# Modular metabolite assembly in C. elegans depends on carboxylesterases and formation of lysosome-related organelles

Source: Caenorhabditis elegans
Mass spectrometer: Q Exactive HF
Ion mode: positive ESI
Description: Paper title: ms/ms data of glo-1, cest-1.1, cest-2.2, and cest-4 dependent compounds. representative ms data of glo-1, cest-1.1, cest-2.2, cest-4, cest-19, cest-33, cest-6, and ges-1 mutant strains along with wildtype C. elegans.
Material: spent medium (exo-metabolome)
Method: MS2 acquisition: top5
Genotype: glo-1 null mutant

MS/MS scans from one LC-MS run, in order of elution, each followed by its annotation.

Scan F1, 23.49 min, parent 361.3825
55.0550 90 C4H7+
57.0707 128 C4H9+
67.0550 232 C5H7+
69.0706 170 C5H9+
71.0863 75 C5H11+
81.0705 701 C6H9+
83.0862 184 C6H11+
85.1019 48 C6H13+
95.0861 999 C7H11+
97.1017 207 C7H13+
109.1016 659 C8H13+
111.1171 89 C8H15+
123.1171 202 C9H15+
137.1325 92 C10H17+
151.1485 56 C11H19+
361.3845 60 precursor
Assignment: Composition C26H49+; not identified further. Estimated probability 0.92.

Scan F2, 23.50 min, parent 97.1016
55.0551 999 C4H7+ (loss of C3H6)
61.0255 50
80.8759 55
Assignment: Composition C7H13+; not identified further. Possibly formed in the source. Estimated probability 0.91.

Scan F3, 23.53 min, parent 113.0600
55.0550 102 C4H7+ (loss of C2H2O2)
67.0548 89 C5H7+ (loss of CH2O2)
72.0817 55
83.0498 999 C5H7O+ (loss of CH2O)
95.0498 129 C6H7O+ (loss of H2O)
113.0599 52 precursor
Assignment: Composition C6H9O2+; not identified further. Estimated probability 0.97.

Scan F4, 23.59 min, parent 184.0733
60.0816 102 C3H10N+ protonated trimethylamine
86.0971 414 C5H12N+ (loss of H3PO4)
92.0300 17
118.9675 32
119.9700 13
125.0001 262 C2H6O4P+ (loss of C3H9N)
141.9830 13
184.0736 999 precursor
Assignment: Phosphocholine, C[N+](C)(C)CCOP(=O)([O-])O; C5H15NO4P, [M]+. No standard was run. Estimated probability 0.95.
Possible structures for C5H14NO4P [M]+ (probability): Phosphocholine, C[N+](C)(C)CCOP(=O)([O-])O (0.95); none of these (0.05)

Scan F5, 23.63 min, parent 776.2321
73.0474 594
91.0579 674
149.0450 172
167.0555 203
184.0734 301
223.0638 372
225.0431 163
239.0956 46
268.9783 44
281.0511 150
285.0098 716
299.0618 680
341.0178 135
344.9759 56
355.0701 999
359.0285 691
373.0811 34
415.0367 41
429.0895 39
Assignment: Unassigned.
